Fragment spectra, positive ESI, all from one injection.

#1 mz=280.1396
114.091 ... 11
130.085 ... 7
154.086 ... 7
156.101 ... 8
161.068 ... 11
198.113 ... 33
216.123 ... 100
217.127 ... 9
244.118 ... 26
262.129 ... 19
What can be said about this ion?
C11H22NO7+; most likely C11H21NO7 as [M+H]+. No structure assigned. Retention time: 0.4 min.
Annotated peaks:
114.091 C6H12NO+ (C5H10O6 lost)
130.085 C6H12NO2+ (C5H10O5 lost)
154.086 C8H12NO2+ (C3H10O5 lost)
156.101 C8H14NO2+ (C3H8O5 lost)
198.113 C10H16NO3+ (CH6O4 lost)
216.123 C10H18NO4+ (CH2O2 + H2O lost)
244.118 C11H18NO5+ (2 H2O lost)
262.129 C11H20NO6+ (H2O lost)
Candidates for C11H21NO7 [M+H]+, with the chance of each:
CC(C)C(NCC(=O)C(O)C(O)C(O)CO)C(=O)O: 0.22
N-(1-Deoxy-1-fructosyl)valine, CC(C)C(NCC1(O)OC(CO)C(O)C1O)C(=O)O: 0.20
N-(1-deoxy-fructopyranos-1-yl)-valine betaine, CC(C)C(NCC1(O)OCC(O)C(O)C1O)C(=O)O: 0.19
CC(C)C(NC(C=O)C(O)C(O)C(O)CO)C(=O)O: 0.08
something else: 0.31

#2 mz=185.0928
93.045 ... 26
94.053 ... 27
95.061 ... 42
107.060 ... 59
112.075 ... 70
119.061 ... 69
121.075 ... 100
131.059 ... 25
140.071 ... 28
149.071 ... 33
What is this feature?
C8H13N2O3+; most likely C8H12N2O3 as [M+H]+. No structure assigned. Retention time: 0.8 min.
Annotated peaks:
93.045 C5H5N2+ (C3H8O3 lost)
94.053 C5H6N2+•
95.061 C5H7N2+ (C3H6O3 lost)
107.060 C6H7N2+ (C2H6O3 lost)
112.075 C6H10NO+ (C2H3NO2 lost)
119.061 C7H7N2+ (CH6O3 lost)
121.075 C7H9N2+ (CH2O2 + H2O lost)
131.059 C8H7N2+ (3 H2O lost)
140.071 C7H10NO2+ (CH3NO lost)
149.071 C8H9N2O+ (2 H2O lost)
Candidates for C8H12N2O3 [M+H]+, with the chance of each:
4-pyrazin-2-ylbutane-1,2,3-triol, OCC(O)C(O)Cc1cnccn1: 0.49
3-[3-(hydroxymethyl)pyrazin-2-yl]propane-1,2-diol, OCc1nccnc1CC(O)CO: 0.04
something else: 0.47

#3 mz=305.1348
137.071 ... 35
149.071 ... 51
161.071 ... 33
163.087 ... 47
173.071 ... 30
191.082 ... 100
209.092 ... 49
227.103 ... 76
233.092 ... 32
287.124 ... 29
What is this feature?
Formula C12H20N2O7, ion [M+H]+. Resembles Deoxyfructosazine (OCC(O)C(O)Cc1cnc(C(O)C(O)C(O)CO)cn1) but not peak for peak; possibly an isomer. Retention time: 0.4 min.
Annotated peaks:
137.071 C7H9N2O+ (C5H12O6 lost)
149.071 C8H9N2O+ (C4H12O6 lost)
161.071 C9H9N2O+ (C3H12O6 lost)
163.087 C9H11N2O+ (C3H10O6 lost)
173.071 C10H9N2O+ (C2H12O6 lost)
191.082 C10H11N2O2+ (C2H10O5 lost)
209.092 C10H13N2O3+ (C2H8O4 lost)
227.103 C10H15N2O4+ (C2H6O3 lost)
233.092 C12H13N2O3+ (H8O4 lost)
287.124 C12H19N2O6+ (H2O lost)

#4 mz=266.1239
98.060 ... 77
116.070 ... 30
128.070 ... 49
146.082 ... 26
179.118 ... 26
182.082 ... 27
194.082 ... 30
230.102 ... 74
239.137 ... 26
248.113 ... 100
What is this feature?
C10H20NO7+; most likely C10H19NO7 as [M+H]+. No structure assigned. Retention time: 0.3 min.
Annotated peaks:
98.060 C5H8NO+ (C5H12O6 lost)
116.070 C5H10NO2+ (C5H10O5 lost)
128.070 C6H10NO2+ (C4H10O5 lost)
182.082 C9H12NO3+ (CH8O4 lost)
194.082 C10H12NO3+ (H8O4 lost)
230.102 C10H16NO5+ (2 H2O lost)
248.113 C10H18NO6+ (H2O lost)
Candidates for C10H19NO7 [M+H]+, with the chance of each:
1-[(3-carboxypropyl)amino]-1-deoxy-fructofuranose, O=C(O)CCCNCC1(O)OC(CO)C(O)C1O: 0.11
something else: 0.89

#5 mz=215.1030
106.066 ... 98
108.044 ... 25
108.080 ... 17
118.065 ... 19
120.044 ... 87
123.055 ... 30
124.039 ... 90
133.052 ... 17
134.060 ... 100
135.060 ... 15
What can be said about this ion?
C9H15N2O4+; most likely C9H14N2O4 as [M+H]+. No structure assigned. Retention time: 0.6 min.
Annotated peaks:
106.066 C7H8N+ (C2H7NO4 lost)
108.044 C6H6NO+ (C3H9NO3 lost)
108.080 C7H10N+ (C2H5NO4 lost)
118.065 C8H8N+ (CH7NO4 lost)
120.044 C7H6NO+ (C2H9NO3 lost)
123.055 C6H7N2O+ (C3H8O3 lost)
124.039 C6H6NO2+ (C3H9NO2 lost)
133.052 C8H7NO+•
134.060 C8H8NO+ (CH7NO3 lost)

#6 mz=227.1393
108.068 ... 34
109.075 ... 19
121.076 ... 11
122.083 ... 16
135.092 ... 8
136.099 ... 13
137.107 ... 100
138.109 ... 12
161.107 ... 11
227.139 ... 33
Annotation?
C11H19N2O3+; most likely C11H18N2O3 as [M+H]+. No structure assigned. Retention time: 0.3 min.
Annotated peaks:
108.068 C6H8N2+•
109.075 C6H9N2+ (C5H10O3 lost)
121.076 C7H9N2+ (C4H10O3 lost)
122.083 C7H10N2+•
136.099 C8H12N2+•
137.107 C8H13N2+ (C3H6O3 lost)
161.107 C10H13N2+ (CH6O3 lost)
227.139 precursor

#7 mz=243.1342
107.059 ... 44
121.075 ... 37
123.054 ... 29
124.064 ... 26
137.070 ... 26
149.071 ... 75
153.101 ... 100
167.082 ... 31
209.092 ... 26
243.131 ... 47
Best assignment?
C11H19N2O4+; most likely C11H18N2O4 as [M+H]+. No structure assigned. Retention time: 0.3 min.
Annotated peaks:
107.059 C6H7N2+ (C5H12O4 lost)
121.075 C7H9N2+ (C4H10O4 lost)
123.054 C6H7N2O+ (C5H12O3 lost)
149.071 C8H9N2O+ (C3H10O3 lost)
153.101 C8H13N2O+ (C3H6O3 lost)
167.082 C8H11N2O2+ (C3H8O2 lost)
209.092 C10H13N2O3+ (CH6O lost)
243.131 precursor
Candidates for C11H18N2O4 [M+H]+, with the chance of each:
3-(2-methoxyethoxy)-1-(3-methoxypyrazin-2-yl)propan-1-ol, COCCOCCC(O)c1nccnc1OC: 0.19
something else: 0.81

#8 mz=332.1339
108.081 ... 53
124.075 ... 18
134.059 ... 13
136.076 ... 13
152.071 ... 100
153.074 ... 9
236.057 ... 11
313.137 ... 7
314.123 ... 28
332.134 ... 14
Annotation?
C14H22NO8+; most likely C14H21NO8 as [M+H]+. No structure assigned. Retention time: 0.7 min.
Annotated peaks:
108.081 C7H10N+
124.075 C7H10NO+
134.059 C8H8NO+ (C6H14O7 lost)
136.076 C8H10NO+ (C6H12O7 lost)
152.071 C8H10NO2+ (C6H12O6 lost)
236.057 C11H10NO5+ (C3H12O3 lost)
314.123 C14H20NO7+ (H2O lost)
332.134 precursor
Candidates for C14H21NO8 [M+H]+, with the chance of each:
Cc1ncc(COCC2OC(O)C(O)C(O)C2O)c(CO)c1O: 0.07
Pyridoxine + O-Hex, Cc1ncc(COC2OC(CO)C(O)C(O)C2O)c(CO)c1O: 0.04
something else: 0.89

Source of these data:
Source: Solanum tuberosum
Mass spectrometer: maXis Impact
Method: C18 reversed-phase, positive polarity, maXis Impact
Material: potato tuber
Treatment: Chips
Flesh color: Red
Strain: Mountain Rose
Study: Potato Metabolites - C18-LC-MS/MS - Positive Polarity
